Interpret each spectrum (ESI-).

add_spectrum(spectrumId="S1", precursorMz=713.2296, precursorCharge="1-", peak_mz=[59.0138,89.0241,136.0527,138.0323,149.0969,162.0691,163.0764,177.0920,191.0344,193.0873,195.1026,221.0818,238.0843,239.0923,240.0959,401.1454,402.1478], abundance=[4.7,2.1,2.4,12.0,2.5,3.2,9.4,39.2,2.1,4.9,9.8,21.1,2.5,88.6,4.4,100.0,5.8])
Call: Composition C32H41O18-; not identified further. CE 27.5.
Peak assignments: 401.1454 C18H25O10-; 239.0923 C12H15O5-; 221.0818 C12H13O4-; 195.1026 C11H15O3-; 193.0873 C11H13O3-; 177.0920 C11H13O2-; 163.0764 C10H11O2-; 138.0323 C7H6O3-•; 59.0138 C2H3O2-

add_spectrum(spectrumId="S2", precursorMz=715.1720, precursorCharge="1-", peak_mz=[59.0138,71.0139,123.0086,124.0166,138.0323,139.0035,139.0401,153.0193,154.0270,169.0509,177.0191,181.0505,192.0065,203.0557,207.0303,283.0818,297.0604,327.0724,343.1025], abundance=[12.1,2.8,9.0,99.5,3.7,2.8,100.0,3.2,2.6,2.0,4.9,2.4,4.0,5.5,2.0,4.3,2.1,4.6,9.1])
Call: Best ion formula, uncertain: C30H35O20-. CE 27.5.
Peak assignments: 343.1025 C15H19O9-; 327.0724 C14H15O9-; 283.0818 C13H15O7-; 203.0557 C8H11O6-; 177.0191 C9H5O4-; 139.0401 C7H7O3-; 124.0166 C6H4O3-•; 59.0138 C2H3O2-

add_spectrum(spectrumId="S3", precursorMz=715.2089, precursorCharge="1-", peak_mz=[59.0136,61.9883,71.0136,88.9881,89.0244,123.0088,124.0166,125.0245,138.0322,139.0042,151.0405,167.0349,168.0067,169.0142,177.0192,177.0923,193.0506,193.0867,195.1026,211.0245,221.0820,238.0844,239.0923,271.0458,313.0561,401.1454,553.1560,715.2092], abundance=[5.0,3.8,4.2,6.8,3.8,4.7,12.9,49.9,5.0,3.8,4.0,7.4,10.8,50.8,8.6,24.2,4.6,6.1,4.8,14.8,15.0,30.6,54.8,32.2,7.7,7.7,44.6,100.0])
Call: Likely formula C31H40O19 ([M-H]-, ion C31H39O19-). CE 27.5.
Peak assignments: 715.2092 precursor; 553.1560 C25H29O14- (loss of C6H10O5); 401.1454 C18H25O10-; 313.0561 C13H13O9-; 271.0458 C11H11O8-; 239.0923 C12H15O5-; 238.0844 C12H14O5-•; 221.0820 C12H13O4-; 211.0245 C9H7O6-; 195.1026 C11H15O3-; 193.0867 C11H13O3-; 193.0506 C10H9O4-; 177.0923 C11H13O2-; 177.0192 C9H5O4-; 169.0142 C7H5O5-; 168.0067 C7H4O5-•; 167.0349 C8H7O4-; 151.0405 C8H7O3-; 125.0245 C6H5O3-; 124.0166 C6H4O3-•; 89.0244 C3H5O3-; 88.9881 C2HO4-; 71.0136 C3H3O2-; 59.0136 C2H3O2-

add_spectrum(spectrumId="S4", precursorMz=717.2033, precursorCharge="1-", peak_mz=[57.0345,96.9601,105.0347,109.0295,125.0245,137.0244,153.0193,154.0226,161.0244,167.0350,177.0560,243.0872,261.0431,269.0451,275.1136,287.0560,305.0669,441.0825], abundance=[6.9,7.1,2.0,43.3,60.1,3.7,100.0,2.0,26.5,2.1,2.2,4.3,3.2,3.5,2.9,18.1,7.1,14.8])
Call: Best ion formula, uncertain: C34H37O17-. CE 27.5.
Peak assignments: 441.0825 C22H17O10-; 305.0669 C15H13O7-; 287.0560 C15H11O6-; 243.0872 C11H15O6-; 161.0244 C9H5O3-; 153.0193 C7H5O4-; 125.0245 C6H5O3-; 109.0295 C6H5O2-; 57.0345 C3H5O-

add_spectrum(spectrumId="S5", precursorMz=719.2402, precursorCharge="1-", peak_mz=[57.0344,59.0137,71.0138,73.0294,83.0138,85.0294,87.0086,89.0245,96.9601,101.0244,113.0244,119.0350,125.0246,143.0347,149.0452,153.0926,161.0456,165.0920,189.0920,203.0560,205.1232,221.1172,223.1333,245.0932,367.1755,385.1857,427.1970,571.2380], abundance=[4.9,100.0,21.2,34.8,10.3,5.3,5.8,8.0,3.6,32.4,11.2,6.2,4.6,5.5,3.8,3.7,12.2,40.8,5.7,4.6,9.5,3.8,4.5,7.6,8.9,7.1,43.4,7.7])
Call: Best ion formula, uncertain: C31H43O19-. CE 27.5.
Peak assignments: 571.2380 C27H39O13- (loss of C4H4O6); 427.1970 C21H31O9-; 385.1857 C19H29O8-; 367.1755 C19H27O7-; 223.1333 C13H19O3-; 205.1232 C13H17O2-; 203.0560 C8H11O6-; 189.0920 C12H13O2-; 165.0920 C10H13O2-; 161.0456 C6H9O5-; 143.0347 C6H7O4-; 125.0246 C6H5O3-; 119.0350 C4H7O4-; 113.0244 C5H5O3-; 101.0244 C4H5O3-; 89.0245 C3H5O3-; 87.0086 C3H3O3-; 85.0294 C4H5O2-; 83.0138 C4H3O2-; 73.0294 C3H5O2-; 71.0138 C3H3O2-; 59.0137 C2H3O2-; 57.0344 C3H5O-

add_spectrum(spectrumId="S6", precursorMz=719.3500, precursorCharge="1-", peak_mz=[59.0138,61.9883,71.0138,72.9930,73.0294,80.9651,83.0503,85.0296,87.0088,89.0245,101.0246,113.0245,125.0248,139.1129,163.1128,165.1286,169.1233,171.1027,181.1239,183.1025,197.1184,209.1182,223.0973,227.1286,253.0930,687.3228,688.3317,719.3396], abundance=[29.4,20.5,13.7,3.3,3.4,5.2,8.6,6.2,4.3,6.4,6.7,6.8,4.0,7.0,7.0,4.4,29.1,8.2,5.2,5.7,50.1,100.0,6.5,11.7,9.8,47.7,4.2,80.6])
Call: Best ion formula, uncertain: C34H55O16-. CE 27.5.
Peak assignments: 687.3228 C33H51O15- (loss of CH4O); 253.0930 C9H17O8-; 227.1286 C12H19O4-; 223.0973 C12H15O4-; 209.1182 C12H17O3-; 197.1184 C11H17O3-; 183.1025 C10H15O3-; 181.1239 C11H17O2-; 171.1027 C9H15O3-; 169.1233 C10H17O2-; 165.1286 C11H17O-; 163.1128 C11H15O-; 139.1129 C9H15O-; 125.0248 C6H5O3-; 113.0245 C5H5O3-; 101.0246 C4H5O3-; 89.0245 C3H5O3-; 87.0088 C3H3O3-; 85.0296 C4H5O2-; 83.0503 C5H7O-; 71.0138 C3H3O2-; 59.0138 C2H3O2-

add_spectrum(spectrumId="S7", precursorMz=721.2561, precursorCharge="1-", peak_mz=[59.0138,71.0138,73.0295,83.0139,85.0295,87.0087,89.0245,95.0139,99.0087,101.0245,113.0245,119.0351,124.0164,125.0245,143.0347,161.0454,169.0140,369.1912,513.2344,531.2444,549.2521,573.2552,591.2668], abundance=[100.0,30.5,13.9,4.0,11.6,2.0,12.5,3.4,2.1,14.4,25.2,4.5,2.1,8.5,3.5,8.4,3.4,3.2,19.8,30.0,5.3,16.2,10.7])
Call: The ion is best explained as C31H45O19-. CE 27.5.
Peak assignments: 591.2668 C27H43O14- (loss of C4H2O5); 573.2552 C27H41O13- (loss of C4H4O6); 531.2444 C25H39O12- (loss of C6H6O7); 513.2344 C25H37O11-; 161.0454 C6H9O5-; 125.0245 C6H5O3-; 119.0351 C4H7O4-; 113.0245 C5H5O3-; 101.0245 C4H5O3-; 89.0245 C3H5O3-; 85.0295 C4H5O2-; 83.0139 C4H3O2-; 73.0295 C3H5O2-; 71.0138 C3H3O2-; 59.0138 C2H3O2-

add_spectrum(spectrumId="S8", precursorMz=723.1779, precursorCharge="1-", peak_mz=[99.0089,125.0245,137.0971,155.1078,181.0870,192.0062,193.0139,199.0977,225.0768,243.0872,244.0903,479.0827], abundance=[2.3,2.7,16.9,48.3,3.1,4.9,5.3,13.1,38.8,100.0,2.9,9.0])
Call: Ion C32H35O19-; neutral C32H36O19, RDBE 15; structure open. CE 27.5.
Peak assignments: 479.0827 C21H19O13-; 243.0872 C11H15O6-; 225.0768 C11H13O5-; 199.0977 C10H15O4-; 193.0139 C9H5O5-; 155.1078 C9H15O2-; 137.0971 C9H13O-

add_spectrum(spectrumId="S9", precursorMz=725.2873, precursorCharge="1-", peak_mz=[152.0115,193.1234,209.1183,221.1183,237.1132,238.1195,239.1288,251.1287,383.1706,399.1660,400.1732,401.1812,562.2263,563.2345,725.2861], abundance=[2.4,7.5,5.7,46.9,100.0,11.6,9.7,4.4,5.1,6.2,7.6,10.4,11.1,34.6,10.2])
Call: Best ion formula, uncertain: C31H49O19-. CE 27.5.
Peak assignments: 725.2861 precursor; 563.2345 C25H39O14- (loss of C6H10O5); 562.2263 C25H38O14-•; 401.1812 C19H29O9-; 399.1660 C19H27O9-; 383.1706 C19H27O8-; 251.1287 C14H19O4-; 239.1288 C13H19O4-; 237.1132 C13H17O4-; 221.1183 C13H17O3-; 209.1183 C12H17O3-; 193.1234 C12H17O2-

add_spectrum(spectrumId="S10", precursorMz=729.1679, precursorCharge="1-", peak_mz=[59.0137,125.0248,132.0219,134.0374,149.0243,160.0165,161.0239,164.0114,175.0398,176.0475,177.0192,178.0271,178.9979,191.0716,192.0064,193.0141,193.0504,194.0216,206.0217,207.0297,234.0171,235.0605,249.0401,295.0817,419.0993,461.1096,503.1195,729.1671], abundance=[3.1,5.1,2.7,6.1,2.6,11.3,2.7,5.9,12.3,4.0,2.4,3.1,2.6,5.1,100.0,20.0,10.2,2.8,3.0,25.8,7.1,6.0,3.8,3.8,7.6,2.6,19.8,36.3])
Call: Best ion formula, uncertain: C34H33O18-. CE 27.5.
Peak assignments: 729.1671 precursor; 503.1195 C24H23O12-; 419.0993 C20H19O10-; 235.0605 C12H11O5-; 207.0297 C10H7O5-; 193.0504 C10H9O4-; 193.0141 C9H5O5-; 191.0716 C11H11O3-; 175.0398 C10H7O3-; 125.0248 C6H5O3-

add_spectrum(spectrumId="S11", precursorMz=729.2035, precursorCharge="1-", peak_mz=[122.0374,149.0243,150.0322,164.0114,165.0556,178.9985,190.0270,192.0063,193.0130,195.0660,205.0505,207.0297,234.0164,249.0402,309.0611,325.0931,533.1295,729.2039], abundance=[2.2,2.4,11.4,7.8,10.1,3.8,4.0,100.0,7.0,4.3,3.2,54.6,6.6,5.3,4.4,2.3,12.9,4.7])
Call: Best formula C35H38O17 as [M-H]-; not identified further. CE 27.5.
Peak assignments: 729.2039 precursor; 533.1295 C25H25O13- (loss of C10H12O4); 309.0611 C14H13O8-; 249.0402 C12H9O6-; 207.0297 C10H7O5-; 195.0660 C10H11O4-; 165.0556 C9H9O3-; 150.0322 C8H6O3-•

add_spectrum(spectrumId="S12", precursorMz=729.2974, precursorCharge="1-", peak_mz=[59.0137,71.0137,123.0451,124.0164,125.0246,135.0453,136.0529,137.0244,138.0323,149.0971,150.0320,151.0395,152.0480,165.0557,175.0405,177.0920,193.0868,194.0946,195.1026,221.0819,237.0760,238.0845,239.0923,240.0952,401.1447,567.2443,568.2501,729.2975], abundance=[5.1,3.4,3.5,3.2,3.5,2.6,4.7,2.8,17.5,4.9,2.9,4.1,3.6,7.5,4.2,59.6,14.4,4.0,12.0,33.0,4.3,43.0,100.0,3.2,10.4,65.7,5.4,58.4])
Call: Best ion formula, uncertain: C34H49O17-. CE 27.5.
Peak assignments: 729.2975 precursor; 567.2443 C28H39O12- (loss of C6H10O5); 401.1447 C18H25O10-; 239.0923 C12H15O5-; 238.0845 C12H14O5-•; 221.0819 C12H13O4-; 195.1026 C11H15O3-; 193.0868 C11H13O3-; 177.0920 C11H13O2-; 175.0405 C10H7O3-; 165.0557 C9H9O3-; 151.0395 C8H7O3-; 149.0971 C10H13O-; 138.0323 C7H6O3-•; 59.0137 C2H3O2-

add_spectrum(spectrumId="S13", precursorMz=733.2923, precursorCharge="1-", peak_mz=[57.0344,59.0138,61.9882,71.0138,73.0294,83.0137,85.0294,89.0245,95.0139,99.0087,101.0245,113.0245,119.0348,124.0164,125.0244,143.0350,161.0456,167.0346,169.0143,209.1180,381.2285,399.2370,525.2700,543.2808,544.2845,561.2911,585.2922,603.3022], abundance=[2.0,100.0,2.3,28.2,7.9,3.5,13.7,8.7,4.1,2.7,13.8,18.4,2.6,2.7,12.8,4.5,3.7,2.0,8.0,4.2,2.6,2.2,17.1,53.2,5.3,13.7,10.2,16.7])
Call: Best ion formula, uncertain: C33H49O18-. CE 27.5.
Peak assignments: 603.3022 C29H47O13- (loss of C4H2O5); 585.2922 C29H45O12- (loss of C4H4O6); 561.2911 C27H45O12- (loss of C6H4O6); 543.2808 C27H43O11- (loss of C6H6O7); 525.2700 C27H41O10-; 209.1180 C12H17O3-; 169.0143 C7H5O5-; 143.0350 C6H7O4-; 125.0244 C6H5O3-; 113.0245 C5H5O3-; 101.0245 C4H5O3-; 95.0139 C5H3O2-; 89.0245 C3H5O3-; 85.0294 C4H5O2-; 73.0294 C3H5O2-; 71.0138 C3H3O2-; 59.0138 C2H3O2-

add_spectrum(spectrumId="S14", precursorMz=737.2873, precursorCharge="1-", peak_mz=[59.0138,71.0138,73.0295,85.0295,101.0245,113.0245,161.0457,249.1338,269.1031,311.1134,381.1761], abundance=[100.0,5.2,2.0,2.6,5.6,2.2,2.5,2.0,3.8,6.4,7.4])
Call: Best ion formula, uncertain: C32H49O19-. CE 27.5.
Peak assignments: 381.1761 C16H29O10-; 311.1134 C15H19O7-; 101.0245 C4H5O3-; 71.0138 C3H3O2-; 59.0138 C2H3O2-

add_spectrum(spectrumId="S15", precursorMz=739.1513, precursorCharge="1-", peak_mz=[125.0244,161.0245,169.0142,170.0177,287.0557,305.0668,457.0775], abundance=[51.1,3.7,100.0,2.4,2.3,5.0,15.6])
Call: Best ion formula, uncertain: C35H31O18-. CE 27.5.
Peak assignments: 457.0775 C22H17O11-; 305.0668 C15H13O7-; 169.0142 C7H5O5-; 125.0244 C6H5O3-

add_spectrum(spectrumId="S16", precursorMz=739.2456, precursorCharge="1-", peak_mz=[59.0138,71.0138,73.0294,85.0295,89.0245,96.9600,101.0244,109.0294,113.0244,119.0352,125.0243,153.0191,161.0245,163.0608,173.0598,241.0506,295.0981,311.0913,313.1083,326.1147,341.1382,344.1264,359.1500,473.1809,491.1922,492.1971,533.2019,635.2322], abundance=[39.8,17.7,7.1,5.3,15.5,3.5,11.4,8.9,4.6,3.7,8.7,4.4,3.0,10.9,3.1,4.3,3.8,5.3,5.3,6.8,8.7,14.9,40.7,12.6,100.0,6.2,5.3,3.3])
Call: Likely formula C34H44O18 ([M-H]-, ion C34H43O18-). CE 27.5.
Peak assignments: 533.2019 C27H33O11-; 491.1922 C25H31O10-; 473.1809 C25H29O9-; 359.1500 C20H23O6-; 344.1264 C19H20O6-•; 313.1083 C18H17O5-; 241.0506 C14H9O4-; 163.0608 C6H11O5-; 153.0191 C7H5O4-; 125.0243 C6H5O3-; 113.0244 C5H5O3-; 109.0294 C6H5O2-; 101.0244 C4H5O3-; 89.0245 C3H5O3-; 85.0295 C4H5O2-; 73.0294 C3H5O2-; 71.0138 C3H3O2-; 59.0138 C2H3O2-

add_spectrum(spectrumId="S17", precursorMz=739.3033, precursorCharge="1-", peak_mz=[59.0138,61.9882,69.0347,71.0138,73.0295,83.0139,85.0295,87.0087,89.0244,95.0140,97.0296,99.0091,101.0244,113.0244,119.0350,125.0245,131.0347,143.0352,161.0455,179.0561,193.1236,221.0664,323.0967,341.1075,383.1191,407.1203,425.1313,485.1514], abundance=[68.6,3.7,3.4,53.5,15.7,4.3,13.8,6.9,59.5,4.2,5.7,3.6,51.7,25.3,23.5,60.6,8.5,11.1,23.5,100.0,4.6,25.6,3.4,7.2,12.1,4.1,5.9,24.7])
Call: Composition C32H51O19-; not identified further. CE 27.5.
Peak assignments: 485.1514 C18H29O15-; 425.1313 C16H25O13-; 407.1203 C16H23O12-; 383.1191 C14H23O12-; 221.0664 C8H13O7-; 193.1236 C12H17O2-; 179.0561 C6H11O6-; 161.0455 C6H9O5-; 143.0352 C6H7O4-; 131.0347 C5H7O4-; 125.0245 C6H5O3-; 119.0350 C4H7O4-; 113.0244 C5H5O3-; 101.0244 C4H5O3-; 97.0296 C5H5O2-; 95.0140 C5H3O2-; 89.0244 C3H5O3-; 87.0087 C3H3O3-; 85.0295 C4H5O2-; 83.0139 C4H3O2-; 73.0295 C3H5O2-; 71.0138 C3H3O2-; 59.0138 C2H3O2-

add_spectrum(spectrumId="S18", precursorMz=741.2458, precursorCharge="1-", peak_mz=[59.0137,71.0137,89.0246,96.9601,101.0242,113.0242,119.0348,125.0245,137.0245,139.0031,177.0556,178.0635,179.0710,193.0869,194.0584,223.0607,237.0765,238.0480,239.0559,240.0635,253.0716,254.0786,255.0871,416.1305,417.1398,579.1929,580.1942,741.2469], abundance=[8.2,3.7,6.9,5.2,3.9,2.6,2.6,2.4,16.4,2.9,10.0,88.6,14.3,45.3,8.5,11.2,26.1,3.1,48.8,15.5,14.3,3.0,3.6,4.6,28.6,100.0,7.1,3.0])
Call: Best ion formula, uncertain: C30H45O21-. CE 27.5.
Peak assignments: 741.2469 precursor; 579.1929 C24H35O16- (loss of C6H10O5); 417.1398 C18H25O11-; 253.0716 C12H13O6-; 240.0635 C11H12O6-•; 239.0559 C11H11O6-; 237.0765 C12H13O5-; 223.0607 C11H11O5-; 193.0869 C11H13O3-; 179.0710 C10H11O3-; 178.0635 C10H10O3-•; 177.0556 C10H9O3-; 137.0245 C7H5O3-; 89.0246 C3H5O3-; 59.0137 C2H3O2-

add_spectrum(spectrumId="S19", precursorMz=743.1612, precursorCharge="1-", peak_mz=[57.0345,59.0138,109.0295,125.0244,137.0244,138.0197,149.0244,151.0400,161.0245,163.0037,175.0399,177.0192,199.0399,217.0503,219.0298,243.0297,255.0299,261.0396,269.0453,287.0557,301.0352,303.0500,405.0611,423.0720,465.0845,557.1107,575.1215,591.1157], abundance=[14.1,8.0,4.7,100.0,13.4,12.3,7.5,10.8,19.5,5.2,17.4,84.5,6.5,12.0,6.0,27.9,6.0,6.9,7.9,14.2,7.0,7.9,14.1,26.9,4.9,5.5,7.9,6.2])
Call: Likely formula C38H32O16 ([M-H]-, ion C38H31O16-). CE 27.5.
Peak assignments: 591.1157 C30H23O13- (loss of C8H8O3); 575.1215 C30H23O12- (loss of C8H8O4); 557.1107 C30H21O11- (loss of C8H10O5); 465.0845 C24H17O10-; 423.0720 C22H15O9-; 405.0611 C22H13O8-; 301.0352 C15H9O7-; 287.0557 C15H11O6-; 269.0453 C15H9O5-; 243.0297 C13H7O5-; 219.0298 C11H7O5-; 217.0503 C12H9O4-; 199.0399 C12H7O3-; 177.0192 C9H5O4-; 175.0399 C10H7O3-; 161.0245 C9H5O3-; 151.0400 C8H7O3-; 149.0244 C8H5O3-; 137.0244 C7H5O3-; 125.0244 C6H5O3-; 109.0295 C6H5O2-; 59.0138 C2H3O2-; 57.0345 C3H5O-

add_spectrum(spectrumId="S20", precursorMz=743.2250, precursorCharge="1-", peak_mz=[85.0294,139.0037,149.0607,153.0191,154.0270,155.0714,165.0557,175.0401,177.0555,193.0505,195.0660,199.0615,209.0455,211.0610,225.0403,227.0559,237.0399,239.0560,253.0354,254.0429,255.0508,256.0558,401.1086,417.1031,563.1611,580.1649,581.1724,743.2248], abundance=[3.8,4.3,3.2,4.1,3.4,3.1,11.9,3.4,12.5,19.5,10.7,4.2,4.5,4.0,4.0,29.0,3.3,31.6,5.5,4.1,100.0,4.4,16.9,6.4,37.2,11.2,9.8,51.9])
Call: Precursor ion composition C29H43O22-; no structure assigned. CE 27.5.
Peak assignments: 743.2248 precursor; 581.1724 C23H33O17- (loss of C6H10O5); 580.1649 C23H32O17-•; 563.1611 C23H31O16- (loss of C6H12O6); 417.1031 C17H21O12-; 401.1086 C17H21O11-; 255.0508 C11H11O7-; 253.0354 C11H9O7-; 239.0560 C11H11O6-; 227.0559 C10H11O6-; 225.0403 C10H9O6-; 211.0610 C10H11O5-; 209.0455 C10H9O5-; 199.0615 C9H11O5-; 195.0660 C10H11O4-; 193.0505 C10H9O4-; 177.0555 C10H9O3-; 165.0557 C9H9O3-; 153.0191 C7H5O4-

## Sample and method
Organism listed for the study: Ardisia japonica
MS platform: Q Exactive
Title: Reference metabolome of Ardisia japonica, several tissues, redundant spectra removed
